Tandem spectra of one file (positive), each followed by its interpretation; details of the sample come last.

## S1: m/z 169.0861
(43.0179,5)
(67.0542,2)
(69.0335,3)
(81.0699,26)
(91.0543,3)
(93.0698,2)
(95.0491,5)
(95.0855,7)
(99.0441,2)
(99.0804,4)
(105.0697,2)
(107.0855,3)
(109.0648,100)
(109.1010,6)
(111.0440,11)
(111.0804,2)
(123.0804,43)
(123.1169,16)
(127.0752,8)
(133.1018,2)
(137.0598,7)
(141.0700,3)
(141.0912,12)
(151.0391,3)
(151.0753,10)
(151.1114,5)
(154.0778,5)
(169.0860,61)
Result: Ion C9H13O3+, likely [M+H]+ of C9H12O3; structure open. (p = 0.74). Retention time: 5.6 min.
Peak formulas, by exact mass: m/z 43.0179 C2H3O+; m/z 81.0699 C6H9+ (loss of C3H4O3); m/z 95.0491 C6H7O+ (loss of C3H6O2); m/z 95.0855 C7H11+ (loss of C2H2O3); m/z 109.0648 C7H9O+ (loss of C2H4O2); m/z 111.0440 C6H7O2+ (loss of C3H6O); m/z 127.0752 C7H11O2+ (loss of C2H2O); m/z 137.0598 C8H9O2+ (loss of CH4O); m/z 141.0912 C8H13O2+ (loss of CO); m/z 151.0753 C9H11O2+ (loss of H2O); m/z 169.0860 precursor

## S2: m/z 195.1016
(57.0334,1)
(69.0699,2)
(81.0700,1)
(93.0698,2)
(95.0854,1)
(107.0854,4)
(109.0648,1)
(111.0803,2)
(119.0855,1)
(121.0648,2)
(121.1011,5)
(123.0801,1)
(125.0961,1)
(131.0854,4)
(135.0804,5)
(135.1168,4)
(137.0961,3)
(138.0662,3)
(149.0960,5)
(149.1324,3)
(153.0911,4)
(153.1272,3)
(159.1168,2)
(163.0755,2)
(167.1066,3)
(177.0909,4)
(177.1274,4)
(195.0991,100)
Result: Unknown. Retention time: 5.7 min.

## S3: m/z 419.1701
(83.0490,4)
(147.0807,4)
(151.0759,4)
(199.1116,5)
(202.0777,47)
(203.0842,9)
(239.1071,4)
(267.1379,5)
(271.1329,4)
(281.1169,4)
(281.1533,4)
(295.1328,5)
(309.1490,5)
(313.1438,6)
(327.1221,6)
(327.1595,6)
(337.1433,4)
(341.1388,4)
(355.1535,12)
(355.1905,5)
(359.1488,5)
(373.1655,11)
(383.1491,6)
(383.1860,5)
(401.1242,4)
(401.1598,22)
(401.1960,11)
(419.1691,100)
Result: Ion C22H27O8+, likely [M+H]+ of C22H26O8; structure open. (p = 0.79). Retention time: 5.6 min.
Peak formulas, by exact mass: m/z 83.0490 C5H7O+; m/z 147.0807 C10H11O+; m/z 151.0759 C9H11O2+; m/z 199.1116 C14H15O+; m/z 239.1071 C16H15O2+; m/z 267.1379 C18H19O2+; m/z 271.1329 C17H19O3+; m/z 281.1169 C18H17O3+; m/z 281.1533 C19H21O2+; m/z 295.1328 C19H19O3+; m/z 309.1490 C20H21O3+; m/z 313.1438 C19H21O4+; m/z 327.1221 C19H19O5+ (loss of C3H8O3); m/z 327.1595 C20H23O4+ (loss of C2H4O4); m/z 337.1433 C21H21O4+ (loss of CH6O4); m/z 341.1388 C20H21O5+ (loss of C2H6O3); m/z 355.1535 C21H23O5+ (loss of CH2O2 + H2O); m/z 359.1488 C20H23O6+ (loss of C2H4O2); m/z 373.1655 C21H25O6+ (loss of CH2O2); m/z 383.1491 C22H23O6+ (loss of 2 H2O); m/z 401.1598 C22H25O7+ (loss of H2O); m/z 419.1691 precursor

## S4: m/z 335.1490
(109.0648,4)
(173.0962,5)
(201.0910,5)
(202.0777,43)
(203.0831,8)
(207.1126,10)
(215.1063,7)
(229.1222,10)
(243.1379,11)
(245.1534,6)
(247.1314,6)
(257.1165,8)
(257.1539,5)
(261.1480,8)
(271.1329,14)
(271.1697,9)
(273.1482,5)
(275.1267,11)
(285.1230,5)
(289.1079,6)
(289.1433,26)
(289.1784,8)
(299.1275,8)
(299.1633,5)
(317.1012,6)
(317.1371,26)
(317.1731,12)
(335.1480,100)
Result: The ion is C18H23O6+. (p = 0.99). Retention time: 5.6 min.
Peak formulas, by exact mass: m/z 109.0648 C7H9O+; m/z 173.0962 C12H13O+; m/z 201.0910 C13H13O2+; m/z 215.1063 C14H15O2+; m/z 229.1222 C15H17O2+; m/z 243.1379 C16H19O2+ (loss of C2H4O4); m/z 245.1534 C16H21O2+ (loss of C2H2O4); m/z 257.1165 C16H17O3+ (loss of C2H6O3); m/z 257.1539 C17H21O2+ (loss of CH2O4); m/z 261.1480 C16H21O3+ (loss of C2H2O3); m/z 271.1329 C17H19O3+ (loss of CH2O2 + H2O); m/z 273.1482 C17H21O3+ (loss of CH2O3); m/z 289.1079 C16H17O5+ (loss of C2H6O); m/z 289.1433 C17H21O4+ (loss of CH2O2); m/z 299.1275 C18H19O4+ (loss of 2 H2O); m/z 335.1480 precursor

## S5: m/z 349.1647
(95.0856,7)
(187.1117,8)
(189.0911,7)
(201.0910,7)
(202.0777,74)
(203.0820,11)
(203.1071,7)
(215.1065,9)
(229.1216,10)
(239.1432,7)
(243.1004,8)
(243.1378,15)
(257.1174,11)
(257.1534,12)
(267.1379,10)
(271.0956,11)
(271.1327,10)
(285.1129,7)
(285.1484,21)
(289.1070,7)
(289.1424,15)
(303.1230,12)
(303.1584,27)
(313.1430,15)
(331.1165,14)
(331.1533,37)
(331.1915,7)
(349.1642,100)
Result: The ion is C19H25O6+. (p = 1.00). Retention time: 5.6 min.
Peak formulas, by exact mass: m/z 95.0856 C7H11+; m/z 187.1117 C13H15O+; m/z 189.0911 C12H13O2+; m/z 201.0910 C13H13O2+; m/z 203.1071 C13H15O2+; m/z 215.1065 C14H15O2+; m/z 229.1216 C15H17O2+; m/z 239.1432 C17H19O+; m/z 243.1378 C16H19O2+; m/z 257.1174 C16H17O3+ (loss of C3H8O3); m/z 257.1534 C17H21O2+ (loss of C2H4O4); m/z 267.1379 C18H19O2+ (loss of CH6O4); m/z 271.0956 C16H15O4+ (loss of C3H10O2); m/z 271.1327 C17H19O3+ (loss of C2H6O3); m/z 285.1129 C17H17O4+ (loss of C2H8O2); m/z 285.1484 C18H21O3+ (loss of CH2O2 + H2O); m/z 289.1070 C16H17O5+ (loss of C3H8O); m/z 303.1230 C17H19O5+ (loss of C2H6O); m/z 303.1584 C18H23O4+ (loss of CH2O2); m/z 313.1430 C19H21O4+ (loss of 2 H2O); m/z 331.1533 C19H23O5+ (loss of H2O); m/z 349.1642 precursor

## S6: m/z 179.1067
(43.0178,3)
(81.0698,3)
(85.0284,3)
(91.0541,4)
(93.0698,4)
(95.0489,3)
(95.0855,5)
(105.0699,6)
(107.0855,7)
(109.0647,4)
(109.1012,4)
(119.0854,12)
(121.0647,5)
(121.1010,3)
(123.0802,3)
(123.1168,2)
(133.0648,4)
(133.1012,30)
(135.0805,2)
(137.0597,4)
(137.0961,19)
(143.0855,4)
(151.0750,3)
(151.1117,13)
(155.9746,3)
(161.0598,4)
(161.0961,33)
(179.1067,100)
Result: The ion is C11H15O2+. May be an in-source fragment. (p = 1.00). Retention time: 5.7 min.
Peak formulas, by exact mass: m/z 43.0178 C2H3O+; m/z 81.0698 C6H9+ (loss of C5H6O2); m/z 85.0284 C4H5O2+ (loss of C7H10); m/z 91.0541 C7H7+ (loss of C4H8O2); m/z 93.0698 C7H9+ (loss of C4H6O2); m/z 95.0489 C6H7O+ (loss of C5H8O); m/z 95.0855 C7H11+ (loss of C4H4O2); m/z 105.0699 C8H9+ (loss of C3H6O2); m/z 107.0855 C8H11+ (loss of C3H4O2); m/z 109.0647 C7H9O+ (loss of C4H6O); m/z 109.1012 C8H13+ (loss of C3H2O2); m/z 119.0854 C9H11+ (loss of C2H4O2); m/z 121.0647 C8H9O+ (loss of C3H6O); m/z 123.1168 C9H15+ (loss of C2O2); m/z 133.0648 C9H9O+ (loss of C2H6O); m/z 133.1012 C10H13+ (loss of CH2O2); m/z 135.0805 C9H11O+ (loss of C2H4O); m/z 137.0597 C8H9O2+ (loss of C3H6); m/z 137.0961 C9H13O+ (loss of C2H2O); m/z 143.0855 C11H11+ (loss of 2 H2O); m/z 151.0750 C9H11O2+ (loss of C2H4); m/z 151.1117 C10H15O+ (loss of CO); m/z 161.0961 C11H13O+ (loss of H2O); m/z 179.1067 precursor

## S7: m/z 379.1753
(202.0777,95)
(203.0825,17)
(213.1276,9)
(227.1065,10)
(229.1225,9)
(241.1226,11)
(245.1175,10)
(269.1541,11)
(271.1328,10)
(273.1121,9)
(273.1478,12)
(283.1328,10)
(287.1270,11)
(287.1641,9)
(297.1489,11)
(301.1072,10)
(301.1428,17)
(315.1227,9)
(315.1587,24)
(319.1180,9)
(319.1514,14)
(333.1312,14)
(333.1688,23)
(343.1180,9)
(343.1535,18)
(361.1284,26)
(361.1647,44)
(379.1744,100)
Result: Ion C20H27O7+, likely [M+H]+ of C20H26O7; structure open. (p = 0.87). Retention time: 5.6 min.
Chance of each structure for C20H26O7 [M+H]+: Chaparrinone, CC1=CC(=O)C(O)C2(C)C1CC1OC(=O)CC3C(C)C(O)C4(O)OCC13C42, p=19%; other, p=81%
Peak formulas, by exact mass: m/z 213.1276 C15H17O+; m/z 227.1065 C15H15O2+; m/z 229.1225 C15H17O2+; m/z 241.1226 C16H17O2+; m/z 245.1175 C15H17O3+; m/z 269.1541 C18H21O2+; m/z 271.1328 C17H19O3+; m/z 273.1121 C16H17O4+; m/z 273.1478 C17H21O3+; m/z 283.1328 C18H19O3+ (loss of C2H8O4); m/z 287.1270 C17H19O4+ (loss of C3H8O3); m/z 287.1641 C18H23O3+ (loss of C2H4O4); m/z 297.1489 C19H21O3+ (loss of CH6O4); m/z 301.1072 C17H17O5+ (loss of C3H10O2); m/z 301.1428 C18H21O4+ (loss of C2H6O3); m/z 315.1227 C18H19O5+ (loss of C2H8O2); m/z 315.1587 C19H23O4+ (loss of CH2O2 + H2O); m/z 319.1180 C17H19O6+ (loss of C3H8O); m/z 333.1688 C19H25O5+ (loss of CH2O2); m/z 343.1535 C20H23O5+ (loss of 2 H2O); m/z 361.1647 C20H25O6+ (loss of H2O); m/z 379.1744 precursor

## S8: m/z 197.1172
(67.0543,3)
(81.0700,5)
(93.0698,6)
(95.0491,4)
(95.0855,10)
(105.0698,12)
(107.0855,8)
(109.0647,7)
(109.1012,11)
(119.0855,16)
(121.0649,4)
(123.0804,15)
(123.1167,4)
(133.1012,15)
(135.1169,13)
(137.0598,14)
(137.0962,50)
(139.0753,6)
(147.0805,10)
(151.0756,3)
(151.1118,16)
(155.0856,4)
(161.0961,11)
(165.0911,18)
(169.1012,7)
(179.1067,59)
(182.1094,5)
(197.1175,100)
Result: The ion is C11H17O3+. (p = 1.00). Retention time: 5.7 min.
Peak formulas, by exact mass: m/z 67.0543 C5H7+; m/z 81.0700 C6H9+; m/z 93.0698 C7H9+; m/z 95.0491 C6H7O+; m/z 95.0855 C7H11+; m/z 105.0698 C8H9+ (loss of C3H8O3); m/z 107.0855 C8H11+ (loss of C3H6O3); m/z 109.0647 C7H9O+ (loss of C4H8O2); m/z 109.1012 C8H13+ (loss of C3H4O3); m/z 119.0855 C9H11+ (loss of C2H6O3); m/z 121.0649 C8H9O+ (loss of C3H8O2); m/z 123.1167 C9H15+ (loss of C2H2O3); m/z 133.1012 C10H13+ (loss of CH2O2 + H2O); m/z 135.1169 C10H15+ (loss of CH2O3); m/z 137.0598 C8H9O2+ (loss of C3H8O); m/z 137.0962 C9H13O+ (loss of C2H4O2); m/z 139.0753 C8H11O2+ (loss of C3H6O); m/z 147.0805 C10H11O+ (loss of CH6O2); m/z 151.0756 C9H11O2+ (loss of C2H6O); m/z 151.1118 C10H15O+ (loss of CH2O2); m/z 161.0961 C11H13O+ (loss of 2 H2O); m/z 165.0911 C10H13O2+ (loss of CH4O); m/z 179.1067 C11H15O2+ (loss of H2O); m/z 197.1175 precursor

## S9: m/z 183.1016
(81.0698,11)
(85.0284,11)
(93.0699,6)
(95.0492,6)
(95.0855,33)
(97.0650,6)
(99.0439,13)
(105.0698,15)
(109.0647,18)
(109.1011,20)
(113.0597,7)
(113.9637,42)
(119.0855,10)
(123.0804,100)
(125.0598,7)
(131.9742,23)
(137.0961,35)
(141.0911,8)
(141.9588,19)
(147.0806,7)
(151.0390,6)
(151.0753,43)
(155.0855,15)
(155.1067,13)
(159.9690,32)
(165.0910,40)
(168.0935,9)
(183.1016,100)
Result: The ion is C10H15O3+. (p = 0.98). Retention time: 5.7 min.
Peak formulas, by exact mass: m/z 81.0698 C6H9+; m/z 85.0284 C4H5O2+ (loss of C6H10O); m/z 93.0699 C7H9+ (loss of C3H6O3); m/z 95.0492 C6H7O+ (loss of C4H8O2); m/z 95.0855 C7H11+ (loss of C3H4O3); m/z 97.0650 C6H9O+ (loss of C4H6O2); m/z 99.0439 C5H7O2+ (loss of C5H8O); m/z 105.0698 C8H9+ (loss of C2H6O3); m/z 109.0647 C7H9O+ (loss of C3H6O2); m/z 109.1011 C8H13+ (loss of C2H2O3); m/z 113.0597 C6H9O2+ (loss of C4H6O); m/z 119.0855 C9H11+ (loss of CH2O2 + H2O); m/z 125.0598 C7H9O2+ (loss of C3H6O); m/z 137.0961 C9H13O+ (loss of CH2O2); m/z 141.0911 C8H13O2+ (loss of C2H2O); m/z 147.0806 C10H11O+ (loss of 2 H2O); m/z 151.0753 C9H11O2+ (loss of CH4O); m/z 155.1067 C9H15O2+ (loss of CO); m/z 165.0910 C10H13O2+ (loss of H2O); m/z 183.1016 precursor

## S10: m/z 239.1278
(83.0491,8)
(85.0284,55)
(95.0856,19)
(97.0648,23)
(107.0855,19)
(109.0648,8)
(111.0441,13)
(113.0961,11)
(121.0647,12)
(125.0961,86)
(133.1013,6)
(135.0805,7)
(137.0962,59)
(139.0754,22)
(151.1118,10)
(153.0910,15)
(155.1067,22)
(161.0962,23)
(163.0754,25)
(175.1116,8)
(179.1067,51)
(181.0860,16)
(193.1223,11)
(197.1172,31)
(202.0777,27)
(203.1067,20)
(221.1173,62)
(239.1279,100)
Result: The ion is C13H19O4+. (p = 0.99). Retention time: 5.7 min.
Peak formulas, by exact mass: m/z 83.0491 C5H7O+; m/z 85.0284 C4H5O2+; m/z 95.0856 C7H11+; m/z 97.0648 C6H9O+; m/z 107.0855 C8H11+; m/z 109.0648 C7H9O+; m/z 111.0441 C6H7O2+; m/z 113.0961 C7H13O+; m/z 121.0647 C8H9O+; m/z 125.0961 C8H13O+; m/z 133.1013 C10H13+; m/z 135.0805 C9H11O+; m/z 137.0962 C9H13O+; m/z 139.0754 C8H11O2+; m/z 151.1118 C10H15O+ (loss of C3H4O3); m/z 153.0910 C9H13O2+ (loss of C4H6O2); m/z 155.1067 C9H15O2+ (loss of C4H4O2); m/z 161.0962 C11H13O+ (loss of C2H6O3); m/z 163.0754 C10H11O2+ (loss of C3H8O2); m/z 175.1116 C12H15O+ (loss of CH2O2 + H2O); m/z 179.1067 C11H15O2+ (loss of C2H4O2); m/z 181.0860 C10H13O3+ (loss of C3H6O); m/z 193.1223 C12H17O2+ (loss of CH2O2); m/z 197.1172 C11H17O3+ (loss of C2H2O); m/z 203.1067 C13H15O2+ (loss of 2 H2O); m/z 221.1173 C13H17O3+ (loss of H2O); m/z 239.1279 precursor

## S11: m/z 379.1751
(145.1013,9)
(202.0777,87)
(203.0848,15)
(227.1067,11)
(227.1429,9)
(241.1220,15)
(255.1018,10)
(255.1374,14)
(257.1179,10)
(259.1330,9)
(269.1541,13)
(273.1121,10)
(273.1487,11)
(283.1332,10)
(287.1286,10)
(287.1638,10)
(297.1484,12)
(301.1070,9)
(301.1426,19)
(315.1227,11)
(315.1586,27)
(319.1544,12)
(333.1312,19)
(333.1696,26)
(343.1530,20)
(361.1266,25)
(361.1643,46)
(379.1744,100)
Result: Ion C20H27O7+, likely [M+H]+ of C20H26O7; structure open. (p = 0.92). Retention time: 5.7 min.
Chance of each structure for C20H26O7 [M+H]+: Chaparrinone, CC1=CC(=O)C(O)C2(C)C1CC1OC(=O)CC3C(C)C(O)C4(O)OCC13C42, p=15%; other, p=85%
Peak formulas, by exact mass: m/z 145.1013 C11H13+; m/z 227.1067 C15H15O2+; m/z 227.1429 C16H19O+; m/z 241.1220 C16H17O2+; m/z 255.1374 C17H19O2+; m/z 257.1179 C16H17O3+; m/z 259.1330 C16H19O3+; m/z 269.1541 C18H21O2+; m/z 273.1121 C16H17O4+; m/z 273.1487 C17H21O3+; m/z 283.1332 C18H19O3+ (loss of C2H8O4); m/z 287.1286 C17H19O4+ (loss of C3H8O3); m/z 287.1638 C18H23O3+ (loss of C2H4O4); m/z 297.1484 C19H21O3+ (loss of CH6O4); m/z 301.1070 C17H17O5+ (loss of C3H10O2); m/z 301.1426 C18H21O4+ (loss of C2H6O3); m/z 315.1227 C18H19O5+ (loss of C2H8O2); m/z 315.1586 C19H23O4+ (loss of CH2O2 + H2O); m/z 319.1544 C18H23O5+ (loss of C2H4O2); m/z 333.1696 C19H25O5+ (loss of CH2O2); m/z 343.1530 C20H23O5+ (loss of 2 H2O); m/z 361.1643 C20H25O6+ (loss of H2O); m/z 379.1744 precursor

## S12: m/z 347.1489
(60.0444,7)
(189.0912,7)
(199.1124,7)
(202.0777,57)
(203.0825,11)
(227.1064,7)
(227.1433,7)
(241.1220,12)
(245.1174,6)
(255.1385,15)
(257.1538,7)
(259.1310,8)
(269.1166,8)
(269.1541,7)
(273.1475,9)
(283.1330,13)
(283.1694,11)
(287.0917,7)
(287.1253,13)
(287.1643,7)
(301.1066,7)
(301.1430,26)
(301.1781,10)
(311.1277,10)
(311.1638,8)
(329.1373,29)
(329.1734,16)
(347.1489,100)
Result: The ion is C19H23O6+. (p = 1.00). Retention time: 5.6 min.
Peak formulas, by exact mass: m/z 189.0912 C12H13O2+; m/z 199.1124 C14H15O+; m/z 227.1064 C15H15O2+; m/z 227.1433 C16H19O+; m/z 241.1220 C16H17O2+; m/z 245.1174 C15H17O3+; m/z 255.1385 C17H19O2+ (loss of C2H4O4); m/z 257.1538 C17H21O2+ (loss of C2H2O4); m/z 269.1166 C17H17O3+ (loss of C2H6O3); m/z 269.1541 C18H21O2+ (loss of CH2O4); m/z 283.1330 C18H19O3+ (loss of CH2O2 + H2O); m/z 287.0917 C16H15O5+ (loss of C3H8O); m/z 301.1066 C17H17O5+ (loss of C2H6O); m/z 301.1430 C18H21O4+ (loss of CH2O2); m/z 311.1277 C19H19O4+ (loss of 2 H2O); m/z 329.1373 C19H21O5+ (loss of H2O); m/z 347.1489 precursor

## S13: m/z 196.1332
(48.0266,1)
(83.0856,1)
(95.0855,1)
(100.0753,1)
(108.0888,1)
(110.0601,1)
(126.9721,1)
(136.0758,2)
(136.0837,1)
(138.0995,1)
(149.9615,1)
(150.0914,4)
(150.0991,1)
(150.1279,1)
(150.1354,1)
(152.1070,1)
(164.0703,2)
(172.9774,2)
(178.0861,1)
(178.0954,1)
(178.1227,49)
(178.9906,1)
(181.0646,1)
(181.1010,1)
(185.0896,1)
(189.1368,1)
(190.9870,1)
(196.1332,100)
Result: The ion is C11H18NO2+. (p = 1.00). Retention time: 5.6 min.
Peak formulas, by exact mass: m/z 150.0914 C9H12NO+ (loss of C2H6O); m/z 178.1227 C11H16NO+ (loss of H2O); m/z 196.1332 precursor

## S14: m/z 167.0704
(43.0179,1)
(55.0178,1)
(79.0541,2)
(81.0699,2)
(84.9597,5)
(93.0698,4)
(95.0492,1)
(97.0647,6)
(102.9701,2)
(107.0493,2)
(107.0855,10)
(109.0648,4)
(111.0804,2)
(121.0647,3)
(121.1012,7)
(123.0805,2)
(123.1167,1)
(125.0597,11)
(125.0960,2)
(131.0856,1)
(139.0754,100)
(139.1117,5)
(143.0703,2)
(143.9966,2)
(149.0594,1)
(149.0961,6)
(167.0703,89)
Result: The ion is C9H11O3+. (p = 1.00). Retention time: 5.6 min.
Peak formulas, by exact mass: m/z 97.0647 C6H9O+ (loss of C3H2O2); m/z 125.0597 C7H9O2+ (loss of C2H2O); m/z 139.0754 C8H11O2+ (loss of CO); m/z 167.0703 precursor

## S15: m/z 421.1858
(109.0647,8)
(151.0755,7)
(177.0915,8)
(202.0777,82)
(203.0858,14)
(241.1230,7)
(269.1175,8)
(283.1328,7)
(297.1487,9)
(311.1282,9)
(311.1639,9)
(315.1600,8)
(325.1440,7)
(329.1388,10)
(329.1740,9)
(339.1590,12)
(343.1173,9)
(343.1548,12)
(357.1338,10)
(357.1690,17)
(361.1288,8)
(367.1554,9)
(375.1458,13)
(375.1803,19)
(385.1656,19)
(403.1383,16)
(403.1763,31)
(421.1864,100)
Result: Ion C22H29O8+, likely [M+H]+ of C22H28O8; structure open. (p = 0.84). Retention time: 5.5 min.
Peak formulas, by exact mass: m/z 109.0647 C7H9O+; m/z 151.0755 C9H11O2+; m/z 177.0915 C11H13O2+; m/z 241.1230 C16H17O2+; m/z 269.1175 C17H17O3+; m/z 283.1328 C18H19O3+; m/z 297.1487 C19H21O3+; m/z 311.1282 C19H19O4+; m/z 311.1639 C20H23O3+; m/z 315.1600 C19H23O4+; m/z 325.1440 C20H21O4+ (loss of C2H8O4); m/z 329.1388 C19H21O5+ (loss of C3H8O3); m/z 329.1740 C20H25O4+ (loss of C2H4O4); m/z 339.1590 C21H23O4+ (loss of CH6O4); m/z 343.1173 C19H19O6+ (loss of C3H10O2); m/z 343.1548 C20H23O5+ (loss of C2H6O3); m/z 357.1338 C20H21O6+ (loss of C2H8O2); m/z 357.1690 C21H25O5+ (loss of CH2O2 + H2O); m/z 361.1288 C19H21O7+ (loss of C3H8O); m/z 375.1803 C21H27O6+ (loss of CH2O2); m/z 385.1656 C22H25O6+ (loss of 2 H2O); m/z 403.1763 C22H27O7+ (loss of H2O); m/z 421.1864 precursor

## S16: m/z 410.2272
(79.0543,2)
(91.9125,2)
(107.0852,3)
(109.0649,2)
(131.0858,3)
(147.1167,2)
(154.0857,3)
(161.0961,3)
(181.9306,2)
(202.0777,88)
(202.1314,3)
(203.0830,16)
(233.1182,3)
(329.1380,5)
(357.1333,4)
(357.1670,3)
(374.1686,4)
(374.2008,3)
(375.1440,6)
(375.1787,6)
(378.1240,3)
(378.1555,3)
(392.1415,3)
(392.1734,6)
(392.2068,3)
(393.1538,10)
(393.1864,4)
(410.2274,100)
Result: No annotation. Retention time: 5.6 min.

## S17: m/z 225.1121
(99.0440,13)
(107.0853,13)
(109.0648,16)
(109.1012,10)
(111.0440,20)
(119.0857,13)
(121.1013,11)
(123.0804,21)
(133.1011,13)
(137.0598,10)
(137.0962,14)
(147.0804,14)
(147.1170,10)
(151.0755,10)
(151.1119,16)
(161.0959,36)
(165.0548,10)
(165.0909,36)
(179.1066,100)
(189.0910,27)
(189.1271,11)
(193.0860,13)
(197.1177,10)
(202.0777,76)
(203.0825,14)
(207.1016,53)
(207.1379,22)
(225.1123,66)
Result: The ion is C12H17O4+. (p = 1.00). Retention time: 5.6 min.
Peak formulas, by exact mass: m/z 99.0440 C5H7O2+; m/z 107.0853 C8H11+; m/z 109.0648 C7H9O+; m/z 109.1012 C8H13+; m/z 111.0440 C6H7O2+; m/z 119.0857 C9H11+; m/z 133.1011 C10H13+ (loss of C2H4O4); m/z 137.0598 C8H9O2+ (loss of C4H8O2); m/z 137.0962 C9H13O+ (loss of C3H4O3); m/z 147.0804 C10H11O+ (loss of C2H6O3); m/z 147.1170 C11H15+ (loss of CH2O4); m/z 151.0755 C9H11O2+ (loss of C3H6O2); m/z 151.1119 C10H15O+ (loss of C2H2O3); m/z 161.0959 C11H13O+ (loss of CH2O2 + H2O); m/z 165.0548 C9H9O3+ (loss of C3H8O); m/z 165.0909 C10H13O2+ (loss of C2H4O2); m/z 179.1066 C11H15O2+ (loss of CH2O2); m/z 189.0910 C12H13O2+ (loss of 2 H2O); m/z 193.0860 C11H13O3+ (loss of CH4O); m/z 197.1177 C11H17O3+ (loss of CO); m/z 207.1016 C12H15O3+ (loss of H2O); m/z 225.1123 precursor

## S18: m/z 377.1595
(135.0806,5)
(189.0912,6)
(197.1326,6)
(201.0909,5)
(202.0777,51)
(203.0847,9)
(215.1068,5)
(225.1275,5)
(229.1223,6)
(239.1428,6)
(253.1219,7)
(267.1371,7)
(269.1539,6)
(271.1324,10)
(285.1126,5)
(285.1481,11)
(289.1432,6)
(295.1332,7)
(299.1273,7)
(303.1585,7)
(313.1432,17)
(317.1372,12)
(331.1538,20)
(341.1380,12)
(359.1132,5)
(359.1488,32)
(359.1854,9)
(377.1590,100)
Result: The ion is C20H25O7+. (p = 1.00). Retention time: 5.5 min.
Peak formulas, by exact mass: m/z 135.0806 C9H11O+; m/z 189.0912 C12H13O2+; m/z 197.1326 C15H17+; m/z 201.0909 C13H13O2+; m/z 215.1068 C14H15O2+; m/z 225.1275 C16H17O+; m/z 229.1223 C15H17O2+; m/z 239.1428 C17H19O+; m/z 253.1219 C17H17O2+; m/z 267.1371 C18H19O2+; m/z 269.1539 C18H21O2+; m/z 271.1324 C17H19O3+; m/z 285.1126 C17H17O4+ (loss of C3H8O3); m/z 285.1481 C18H21O3+ (loss of C2H4O4); m/z 289.1432 C17H21O4+ (loss of C3H4O3); m/z 295.1332 C19H19O3+ (loss of CH6O4); m/z 299.1273 C18H19O4+ (loss of C2H6O3); m/z 303.1585 C18H23O4+ (loss of C2H2O3); m/z 313.1432 C19H21O4+ (loss of CH2O2 + H2O); m/z 331.1538 C19H23O5+ (loss of CH2O2); m/z 341.1380 C20H21O5+ (loss of 2 H2O); m/z 359.1488 C20H23O6+ (loss of H2O); m/z 377.1590 precursor

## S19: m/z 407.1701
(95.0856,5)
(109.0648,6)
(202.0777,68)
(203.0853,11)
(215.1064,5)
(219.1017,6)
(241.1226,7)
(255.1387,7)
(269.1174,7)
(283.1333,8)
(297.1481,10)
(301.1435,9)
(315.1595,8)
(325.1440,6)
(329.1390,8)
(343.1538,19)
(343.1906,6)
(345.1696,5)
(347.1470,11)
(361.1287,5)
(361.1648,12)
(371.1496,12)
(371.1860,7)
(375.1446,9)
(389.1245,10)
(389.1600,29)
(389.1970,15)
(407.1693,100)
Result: Ion C21H27O8+, likely [M+H]+ of C21H26O8; structure open. (p = 0.80). Retention time: 5.7 min.
Peak formulas, by exact mass: m/z 95.0856 C7H11+; m/z 109.0648 C7H9O+; m/z 215.1064 C14H15O2+; m/z 219.1017 C13H15O3+; m/z 241.1226 C16H17O2+; m/z 255.1387 C17H19O2+; m/z 269.1174 C17H17O3+; m/z 283.1333 C18H19O3+; m/z 297.1481 C19H21O3+; m/z 301.1435 C18H21O4+; m/z 315.1595 C19H23O4+ (loss of C2H4O4); m/z 325.1440 C20H21O4+ (loss of CH6O4); m/z 329.1390 C19H21O5+ (loss of C2H6O3); m/z 343.1538 C20H23O5+ (loss of CH2O2 + H2O); m/z 345.1696 C20H25O5+ (loss of CH2O3); m/z 361.1287 C19H21O7+ (loss of C2H6O); m/z 361.1648 C20H25O6+ (loss of CH2O2); m/z 371.1496 C21H23O6+ (loss of 2 H2O); m/z 375.1446 C20H23O7+ (loss of CH4O); m/z 389.1600 C21H25O7+ (loss of H2O); m/z 407.1693 precursor

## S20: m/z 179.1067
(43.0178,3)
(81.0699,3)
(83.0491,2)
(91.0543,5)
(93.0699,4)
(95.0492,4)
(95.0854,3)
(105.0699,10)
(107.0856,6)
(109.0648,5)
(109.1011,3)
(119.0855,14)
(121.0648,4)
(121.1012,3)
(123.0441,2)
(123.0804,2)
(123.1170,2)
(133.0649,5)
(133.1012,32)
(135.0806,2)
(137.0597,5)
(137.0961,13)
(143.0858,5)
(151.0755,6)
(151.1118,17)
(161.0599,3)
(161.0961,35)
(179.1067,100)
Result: The ion is C11H15O2+. (p = 1.00). Retention time: 5.5 min.
Peak formulas, by exact mass: m/z 43.0178 C2H3O+; m/z 81.0699 C6H9+ (loss of C5H6O2); m/z 83.0491 C5H7O+ (loss of C6H8O); m/z 91.0543 C7H7+ (loss of C4H8O2); m/z 93.0699 C7H9+ (loss of C4H6O2); m/z 95.0492 C6H7O+ (loss of C5H8O); m/z 95.0854 C7H11+ (loss of C4H4O2); m/z 105.0699 C8H9+ (loss of C3H6O2); m/z 107.0856 C8H11+ (loss of C3H4O2); m/z 109.0648 C7H9O+ (loss of C4H6O); m/z 109.1011 C8H13+ (loss of C3H2O2); m/z 119.0855 C9H11+ (loss of C2H4O2); m/z 121.0648 C8H9O+ (loss of C3H6O); m/z 123.0441 C7H7O2+ (loss of C4H8); m/z 123.1170 C9H15+ (loss of C2O2); m/z 133.0649 C9H9O+ (loss of C2H6O); m/z 133.1012 C10H13+ (loss of CH2O2); m/z 135.0806 C9H11O+ (loss of C2H4O); m/z 137.0597 C8H9O2+ (loss of C3H6); m/z 137.0961 C9H13O+ (loss of C2H2O); m/z 143.0858 C11H11+ (loss of 2 H2O); m/z 151.0755 C9H11O2+ (loss of C2H4); m/z 151.1118 C10H15O+ (loss of CO); m/z 161.0961 C11H13O+ (loss of H2O); m/z 179.1067 precursor

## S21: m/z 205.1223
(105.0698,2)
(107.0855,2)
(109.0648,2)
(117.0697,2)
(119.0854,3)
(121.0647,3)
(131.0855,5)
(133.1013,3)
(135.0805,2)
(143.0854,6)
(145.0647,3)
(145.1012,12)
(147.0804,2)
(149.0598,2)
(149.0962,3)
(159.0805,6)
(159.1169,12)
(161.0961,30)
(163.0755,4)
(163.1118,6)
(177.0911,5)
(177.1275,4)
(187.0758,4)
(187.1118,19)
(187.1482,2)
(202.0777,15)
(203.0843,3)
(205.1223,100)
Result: The ion is C13H17O2+. (p = 1.00). Retention time: 5.7 min.
Peak formulas, by exact mass: m/z 105.0698 C8H9+; m/z 107.0855 C8H11+ (loss of C5H6O2); m/z 109.0648 C7H9O+ (loss of C6H8O); m/z 117.0697 C9H9+ (loss of C4H8O2); m/z 119.0854 C9H11+ (loss of C4H6O2); m/z 121.0647 C8H9O+ (loss of C5H8O); m/z 131.0855 C10H11+ (loss of C3H6O2); m/z 133.1013 C10H13+ (loss of C3H4O2); m/z 135.0805 C9H11O+ (loss of C4H6O); m/z 143.0854 C11H11+ (loss of C2H6O2); m/z 145.0647 C10H9O+ (loss of C3H8O); m/z 145.1012 C11H13+ (loss of C2H4O2); m/z 147.0804 C10H11O+ (loss of C3H6O); m/z 149.0598 C9H9O2+ (loss of C4H8); m/z 149.0962 C10H13O+ (loss of C3H4O); m/z 159.0805 C11H11O+ (loss of C2H6O); m/z 159.1169 C12H15+ (loss of CH2O2); m/z 161.0961 C11H13O+ (loss of C2H4O); m/z 163.0755 C10H11O2+ (loss of C3H6); m/z 163.1118 C11H15O+ (loss of C2H2O); m/z 177.0911 C11H13O2+ (loss of C2H4); m/z 177.1275 C12H17O+ (loss of CO); m/z 187.1118 C13H15O+ (loss of H2O); m/z 205.1223 precursor

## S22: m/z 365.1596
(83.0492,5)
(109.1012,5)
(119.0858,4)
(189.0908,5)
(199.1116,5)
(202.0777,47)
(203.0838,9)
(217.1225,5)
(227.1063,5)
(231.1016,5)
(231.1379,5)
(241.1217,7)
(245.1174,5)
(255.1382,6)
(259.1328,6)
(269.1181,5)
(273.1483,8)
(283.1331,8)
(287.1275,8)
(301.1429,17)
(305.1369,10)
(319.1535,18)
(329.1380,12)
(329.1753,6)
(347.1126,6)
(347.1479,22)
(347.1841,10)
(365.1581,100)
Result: Ion C19H25O7+, likely [M+H]+ of C19H24O7; structure open. (p = 0.72). Retention time: 5.6 min.
Peak formulas, by exact mass: m/z 83.0492 C5H7O+; m/z 109.1012 C8H13+; m/z 119.0858 C9H11+; m/z 189.0908 C12H13O2+; m/z 199.1116 C14H15O+; m/z 217.1225 C14H17O2+; m/z 227.1063 C15H15O2+; m/z 231.1016 C14H15O3+; m/z 231.1379 C15H19O2+; m/z 241.1217 C16H17O2+; m/z 245.1174 C15H17O3+; m/z 255.1382 C17H19O2+; m/z 259.1328 C16H19O3+; m/z 269.1181 C17H17O3+ (loss of C2H8O4); m/z 273.1483 C17H21O3+ (loss of C2H4O4); m/z 283.1331 C18H19O3+ (loss of CH6O4); m/z 287.1275 C17H19O4+ (loss of C2H6O3); m/z 301.1429 C18H21O4+ (loss of CH2O2 + H2O); m/z 319.1535 C18H23O5+ (loss of CH2O2); m/z 329.1380 C19H21O5+ (loss of 2 H2O); m/z 347.1479 C19H23O6+ (loss of H2O); m/z 365.1581 precursor

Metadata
Listed for the study as a whole: Synechococcus, environmental samples
Acquired on: Orbitrap Exploris 480
Preparation in this study: Seawater DOM extracted by PPL SPE, mixed with Synechococcus methanol extract, redissolved in 50% methanol. Hypersil Gold C18 column, water/acetonitrile with 0.1% formic acid gradient, Orbitrap Exploris 480, HESI positive mode, MS2 DDA.
Material: DOM extract with high algal extract (45 ug)
Method: Pos mode, MS2, Orbitrap Exploris 480, C18
Study: DOM Interlab Ring Trial LCMS - Lab 26
